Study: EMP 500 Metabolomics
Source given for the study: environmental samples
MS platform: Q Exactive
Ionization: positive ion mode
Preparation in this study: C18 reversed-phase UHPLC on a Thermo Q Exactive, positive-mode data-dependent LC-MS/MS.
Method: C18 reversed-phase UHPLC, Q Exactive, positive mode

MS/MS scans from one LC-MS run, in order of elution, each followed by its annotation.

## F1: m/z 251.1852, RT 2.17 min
strong (>30%): 59.0496 [C3H7O+]
medium (5-30%): 57.0340 [C3H5O+] 102.0914 116.1071 117.0911 [C6H13O2+] 123.1168 [C9H15+]
weak (<5%): 105.0005
Assignment: C12H27O5+; most likely C12H26O5 as [M+H]+. No structure assigned. Likely class: Organooxygen compounds. (p = 0.93).
Ranked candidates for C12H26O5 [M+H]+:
Tetrapropylene glycol, CC(O)COC(C)COC(C)COC(C)CO: 0.48
CC(O)COCC(C)OC(C)COCC(C)O: 0.05
1-[2-[2-(2-hydroxypropoxy)propoxy]propoxy]propan-2-ol, CC(O)COCC(C)OCC(C)OCC(C)O: 0.04
CC(O)COC(C)COCC(C)OCC(C)O: 0.04
none of these: 0.39

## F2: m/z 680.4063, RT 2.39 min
strong (>30%): 73.0287 [C3H5O2+] 89.0597 [C4H9O2+] 133.0860 [C6H13O3+]
medium (5-30%): 87.0441 [C4H7O2+] 177.1121 [C8H17O4+] 205.1072 [C9H17O5+]
weak (<5%): 117.0552 [C5H9O3+]
Assignment: C29H62NO16+; most likely C29H58O16 as [M+NH4]+. No structure assigned. Likely class: Carboxylic acids and derivatives. (p = 0.91).
Ranked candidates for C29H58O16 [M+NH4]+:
O=COCCOCCOCCOCCOCCOCCOCCOCCOCCOCCOCCOCCOCCOCCO (in silico): 0.18
O=C(O)CCOCCOCCOCCOCCOCCOCCOCCOCCOCCOCCOCCOCCOCCO: 0.07
COC(=O)COCCOCCOCCOCCOCCOCCOCCOCCOCCOCCOCCOCCOCCO: 0.04
none of these: 0.71

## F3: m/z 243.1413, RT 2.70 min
strong (>30%): 81.0700 [C6H9+] 93.0699 [C7H9+] 95.0855 [C7H11+] 99.0263 [C5H7S+] 107.0855 [C8H11+] 119.0856 [C9H11+] 133.1012 [C10H13+] 161.1326 [C12H17+] 167.0891 [C10H15S+] 179.1427 [C12H19O+] 189.1275 [C13H17O+] 207.1375 [C13H19O2+]
medium (5-30%): 105.0702 [C8H9+] 109.1016 [C8H13+] 121.1014 [C9H13+] 162.1364 173.1329 [C13H17+] 243.1407 [C13H23O2S+ (precursor)]
Assignment: Composition C13H23O2S+; not identified further. (p = 0.94)

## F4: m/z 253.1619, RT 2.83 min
strong (>30%): 81.0700 [C6H9+] 93.0698 [C7H9+] 95.0856 [C7H11+] 107.0855 [C8H11+] 109.1013 [C8H13+] 119.0856 [C9H11+] 121.1011 [C9H13+] 135.1167 [C10H15+] 253.1629 [C15H25OS+ (precursor)]
medium (5-30%): 69.0702 [C5H9+] 75.0265 [C3H7S+] 79.0545 [C6H7+] 105.0699 [C8H9+] 123.0438 123.1167 [C9H15+] 133.1013 [C10H13+] 147.1168 [C11H15+] 203.1796 [C15H23+]
Assignment: Ion formula probably C15H25OS+. (p = 0.89)

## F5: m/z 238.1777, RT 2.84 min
strong (>30%): 238.1775 [C12H25NNaO2+ (precursor)]
medium (5-30%): 89.0597 133.0856 181.0858
weak (<5%): 69.0702 [C5H9+] 81.0700 [C6H9+] 87.0440 [C4H7O2+] 95.0855 [C7H11+] 106.9953 107.0854 [C8H11+] 109.1012 [C8H13+] 119.0855 [C9H11+] 121.1011 [C9H13+] 123.0433 133.1013 [C10H13+] 159.1167 219.1372 221.1547
Assignment: Composition C12H25NNaO2+; not identified further. Another ion of the same compound would help confirm this. (p = 0.98)

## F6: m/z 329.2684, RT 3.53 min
strong (>30%): 67.0546 [C5H7+] 81.0701 [C6H9+] 95.0856 [C7H11+] 109.1012 [C8H13+] 123.1168 [C9H15+] 261.2215 [C18H29O+] 279.2314 [C18H31O2+]
medium (5-30%): 69.0703 [C5H9+] 79.0543 [C6H7+] 83.0857 [C6H11+] 93.0700 [C7H9+] 107.0854 [C8H11+] 119.0859 [C9H11+] 121.1014 [C9H13+] 133.1012 [C10H13+] 135.1171 [C10H15+] 147.1169 [C11H15+] 161.1330 [C12H17+]
Assignment: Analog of FA 18:1;O2; mass difference +14.0157, +CH2. That gives C19H36O4 ([M+H]+). The scaffold is a hypothesis.

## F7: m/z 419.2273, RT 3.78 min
strong (>30%): 69.0338 [C4H5O+] 83.0493 [C5H7O+] 101.0597 [C5H9O2+] 115.0754 [C6H11O2+]
medium (5-30%): 55.0547 [C4H7+] 59.0496 [C3H7O+] 87.0441 [C4H7O2+] 119.0704 [C5H11O3+] 133.0860 [C6H13O3+] 169.0861 [C9H13O3+] 187.0968 [C9H15O4+]
weak (<5%): 183.1024 [C10H15O3+] 201.1125 [C10H17O4+]
Assignment: C20H35O9+; most likely C20H34O9 as [M+H]+. No structure assigned. (p = 0.82)

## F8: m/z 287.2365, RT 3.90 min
strong (>30%): 95.0856 [C7H11+] 109.1011 [C8H13+] 269.2256 [C20H29+] 287.2367 [C20H31O+ (precursor)]
medium (5-30%): 69.0702 [C5H9+] 71.0858 [C5H11+] 81.0702 [C6H9+] 105.0698 [C8H9+] 107.0855 [C8H11+] 119.0856 [C9H11+] 121.1013 [C9H13+] 123.1170 [C9H15+] 133.1016 [C10H13+] 135.1164 [C10H15+] 145.1015 [C11H13+] 157.1016 [C12H13+] 173.1333 [C13H17+] 189.1629 [C14H21+]
Assignment: Composition C20H31O+; not identified further. (p = 1.00)

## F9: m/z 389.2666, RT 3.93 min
strong (>30%): 329.2449 [C20H34NaO2+]
medium (5-30%): 81.0699 [C6H9+] 330.2474 389.2693 [C22H38NaO4+ (precursor)]
weak (<5%): 95.0856 [C7H11+]
Assignment: C22H38NaO4+; most likely C22H38O4 as [M+Na]+. No structure assigned. Likely class: Prenol lipids. (p = 0.96).
Ranked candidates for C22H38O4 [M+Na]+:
CC(=O)OC1(C)CCC2C(C)(C)CCCC2(C)C1CCC(C)CC(=O)O: 0.07
C=CC(C)(O)CCC1C(C)(O)CC(OC(C)=O)C2C(C)(C)CCCC21C: 0.05
none of these: 0.88

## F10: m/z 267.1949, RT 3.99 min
strong (>30%): 71.0859 [C5H11+] 99.0804 [C6H11O+] 151.1117 [C10H15O+] 249.1844 [C16H25O2+] 267.1965 [C16H27O3+ (precursor)]
medium (5-30%): 67.0547 [C5H7+] 69.0704 [C5H9+] 73.0289 81.0701 [C6H9+] 83.0858 [C6H11+] 89.0599 93.0701 [C7H9+] 95.0855 [C7H11+] 109.1012 [C8H13+] 119.0857 [C9H11+] 121.1011 [C9H13+] 133.1012 [C10H13+] 137.0958 [C9H13O+]
Assignment: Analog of FA 18:3;O; mass difference -28.0313, -C2H4. Likely C16H26O3, observed as [M+H]+. Treat the relationship as a lead only.

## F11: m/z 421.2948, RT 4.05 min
strong (>30%): 81.0701 [C6H9+] 83.0856 [C6H11+] 95.0855 [C7H11+] 109.1012 [C8H13+] 147.0442 [C9H7O2+] 165.0547 [C9H9O3+]
medium (5-30%): 55.0548 [C4H7+] 67.0545 [C5H7+] 69.0702 [C5H9+] 97.1013 [C7H13+] 111.1169 [C8H15+] 123.1171 [C9H15+] 125.1322 [C9H17+] 137.1323 [C10H17+] 257.2473 [C16H33O2+]
Assignment: Composition C25H41O5+; not identified further. (p = 1.00)

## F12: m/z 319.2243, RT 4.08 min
strong (>30%): 319.2246 [C18H32NaO3+ (precursor)]
medium (5-30%): 111.0208 301.2138 [C18H30NaO2+]
weak (<5%): 67.0546 [C5H7+] 69.0703 [C5H9+] 81.0703 [C6H9+] 83.0492 [C5H7O+] 95.0856 [C7H11+] 107.0854 [C8H11+] 109.1015 [C8H13+] 121.1006 [C9H13+] 169.1666 216.1318
Assignment: C18H32NaO3+; most likely C18H32O3 as [M+Na]+. No structure assigned. (p = 0.93)

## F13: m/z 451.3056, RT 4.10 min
strong (>30%): 177.0548 [C10H9O3+]
medium (5-30%): 67.0547 [C5H7+] 69.0703 [C5H9+] 81.0701 [C6H9+] 83.0856 [C6H11+] 95.0856 [C7H11+] 97.1010 [C7H13+] 109.1012 [C8H13+] 123.1171 [C9H15+] 145.0286 [C9H5O2+] 195.0654 [C10H11O4+]
weak (<5%): 257.2476 [C16H33O2+]
Assignment: C26H43O6+; most likely C26H42O6 as [M+H]+. No structure assigned. Likely class: Fatty Acyls. (p = 0.98)

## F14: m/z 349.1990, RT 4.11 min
strong (>30%): 349.1988 [C18H30NaO5+ (precursor)]
weak (<5%): 57.0704 [C4H9+] 69.0699 [C5H9+] 71.0856 [C5H11+] 81.0701 [C6H9+] 93.0704 [C7H9+] 95.0856 [C7H11+] 97.1012 [C7H13+] 107.0857 [C8H11+] 119.0857 [C9H11+] 121.1011 [C9H13+] 135.1170 [C10H15+] 147.1169 [C11H15+] 291.1635 309.1739
Assignment: Composition C18H30NaO5+; not identified further. Another ion of the same compound would help confirm this. (p = 0.91)

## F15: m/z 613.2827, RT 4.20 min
strong (>30%): 209.0783 [C9H14NaO4+] 223.0945 [C10H16NaO4+] 309.1300 [C14H22NaO6+] 323.1457 [C15H24NaO6+] 327.1413 [C14H24NaO7+] 613.2837 [C28H46NaO13+ (precursor)]
medium (5-30%): 93.0698 [C7H9+] 137.0598 [C8H9O2+] 195.0628 [C8H12NaO4+] 227.0888 [C9H16NaO5+] 295.1141 313.1251 [C13H22NaO7+] 337.1593 [C25H21O+] 409.1832 [C19H30NaO8+] 413.1792 423.1980 [C20H32NaO8+] 603.6971
weak (<5%): 568.8033
Assignment: C28H46NaO13+; most likely C28H46O13 as [M+Na]+. No structure assigned. (p = 0.91)

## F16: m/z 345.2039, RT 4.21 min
strong (>30%): 345.2036 [C19H30NaO4+ (precursor)]
medium (5-30%): 89.0596
weak (<5%): 67.0544 [C5H7+] 69.0701 [C5H9+] 71.0860 [C5H11+] 80.8790 81.0701 [C6H9+] 93.0700 [C7H9+] 95.0856 [C7H11+] 107.0851 [C8H11+] 109.1011 [C8H13+] 133.0858 133.1013 [C10H13+] 135.1169 [C10H15+] 143.8747 147.1169 [C11H15+] 157.1009 [C12H13+] 277.2148
Assignment: C19H30NaO4+; most likely C19H30O4 as [M+Na]+. No structure assigned. (p = 0.91)

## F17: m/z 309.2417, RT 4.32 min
strong (>30%): 57.0704 [C4H9+] 67.0546 [C5H7+] 69.0703 [C5H9+] 81.0701 [C6H9+] 93.0701 [C7H9+] 95.0857 [C7H11+] 98.9840 107.0855 [C8H11+] 109.1012 [C8H13+] 119.0857 [C9H11+] 121.1012 [C9H13+] 125.0961 [C8H13O+] 133.1018 [C10H13+] 135.1171 [C10H15+] 277.2160 [C18H29O2+] 309.2413 [C19H33O3+ (precursor)]
medium (5-30%): 97.1013 [C7H13+] 149.1325 [C11H17+]
Assignment: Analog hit: FA 18:1;O methyl ester | [M+H-H2O]+ | delta +13.9793 | +O -H2. Ion formula C19H33O3+. Treat the relationship as a lead only.

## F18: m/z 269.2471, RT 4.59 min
strong (>30%): 69.0702 [C5H9+] 81.0700 [C6H9+] 83.0857 [C6H11+] 95.0855 [C7H11+] 109.1012 [C8H13+] 123.1168 [C9H15+]
medium (5-30%): 57.0704 [C4H9+] 67.0547 [C5H7+] 85.0649 [C5H9O+] 97.1013 [C7H13+] 107.0856 [C8H11+] 111.1169 [C8H15+] 121.1012 [C9H13+] 127.1119 [C8H15O+] 135.1168 [C10H15+] 137.1328 [C10H17+] 149.1326 163.1479
Assignment: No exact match. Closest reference: FA 18:1 ([M+H]+ 283.2632), shifted by -14.0157 (-CH2). Formula C17H32O2, [M+H]+. Suggests one CH2 fewer (demethylated form or lower homolog). The scaffold is a hypothesis.

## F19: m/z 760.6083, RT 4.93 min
strong (>30%): 100.1120 [C6H14N+] 760.6093 [C46H82NO7+ (precursor)]
medium (5-30%): 55.0185 [C3H3O+] 58.0657 [C3H8N+] 81.0703 [C6H9+] 91.0542 [C7H7+] 93.0698 [C7H9+] 144.1021 [C7H14NO2+] 162.1127 [C7H16NO3+] 184.0733 236.1501 [C10H22NO5+] 474.3793 [C26H52NO6+] 522.3796 [C30H52NO6+]
weak (<5%): 60.0814 67.0547 [C5H7+] 71.0859 [C5H11+] 95.0855 [C7H11+] 549.3618
Assignment: Lipid: DGTS 36:4 (C46H81NO7, [M+H]+).

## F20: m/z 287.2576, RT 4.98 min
strong (>30%): 55.0548 [C4H7+] 57.0704 [C4H9+] 69.0701 [C5H9+] 71.0859 [C5H11+] 81.0702 [C6H9+] 83.0857 [C6H11+] 95.0855 [C7H11+] 97.0649 [C6H9O+] 97.1012 [C7H13+] 107.0856 [C8H11+] 109.1014 [C8H13+] 121.1009 [C9H13+] 125.0962 [C8H13O+] 135.1170 [C10H15+] 139.1120 [C9H15O+] 149.1326 [C11H17+] 219.2109 [C16H27+] 237.2224 [C16H29O+]
Assignment: C17H35O3+; most likely C17H34O3 as [M+H]+. No structure assigned. Likely class: Fatty Acyls. (p = 0.99).
Ranked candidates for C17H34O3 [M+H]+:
methyl 10-hydroxyhexadecanoate, CCCCCCC(O)CCCCCCCCC(=O)OC: 0.05
methyl 9-hydroxyhexadecanoate, CCCCCCCC(O)CCCCCCCC(=O)OC: 0.05
Methyl 16-hydroxyhexadecanoate, COC(=O)CCCCCCCCCCCCCCCO: 0.04
methyl 8-hydroxyhexadecanoate, CCCCCCCCC(O)CCCCCCC(=O)OC: 0.03
methyl 7-hydroxyhexadecanoate, CCCCCCCCCC(O)CCCCCC(=O)OC: 0.03
none of these: 0.80

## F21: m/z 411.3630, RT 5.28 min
strong (>30%): 59.0609 81.0701 [C6H9+] 87.0441 95.0857 [C7H11+] 107.0855 [C8H11+] 109.1013 [C8H13+] 121.1012 [C9H13+] 123.1168 [C9H15+] 135.1170 [C10H15+] 149.1328 [C11H17+] 161.1325 [C12H17+] 163.1483 [C12H19+] 175.1483 [C13H19+] 189.1640 [C14H21+] 191.1796 [C14H23+] 203.1794 [C15H23+]
medium (5-30%): 93.0701 [C7H9+] 119.0855 [C9H11+]
Assignment: Composition C29H47O+; not identified further. Likely class: Prenol lipids. (p = 1.00)

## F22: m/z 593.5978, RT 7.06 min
strong (>30%): 309.3258 [C20H41N2+] 310.3094 [C20H40NO+]
medium (5-30%): 311.3130 327.3369 [C20H43N2O+] 593.5937 [C38H77N2O2+ (precursor)]
Assignment: Composition C38H77N2O2+; not identified further. Likely class: Fatty Acyls. (p = 1.00)

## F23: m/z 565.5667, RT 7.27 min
strong (>30%): 281.2947 [C18H37N2+] 282.2784 [C18H36NO+] 310.3093 [C20H40NO+]
medium (5-30%): 283.2820 299.3049 [C18H39N2O+] 309.3257 [C20H41N2+] 311.3132 327.3367 [C20H43N2O+] 565.5664 [C36H73N2O2+ (precursor)]
Assignment: Composition C36H73N2O2+; not identified further. Likely class: Fatty Acyls. (p = 1.00)

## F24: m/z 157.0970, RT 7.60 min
strong (>30%): 58.0655 [C3H8N+] 59.0608 [C2H7N2+] 98.0603 [C5H8NO+] 99.0552 [C4H7N2O+] 115.0866 [C5H11N2O+] 115.1231
medium (5-30%): 70.0655 [C4H8N+] 71.0607 [C3H7N2+] 72.0811 [C4H10N+] 73.0287 [C3H5O2+] 73.0763 [C3H9N2+] 85.0398 [C3H5N2O+] 87.0918 [C4H11N2+] 97.0760 [C5H9N2+] 98.0966 [C6H12N+] 99.0805 [C6H11O+] 115.9640 157.0976 [C7H13N2O2+ (precursor)]
Assignment: Composition C7H13N2O2+; not identified further. (p = 0.99)
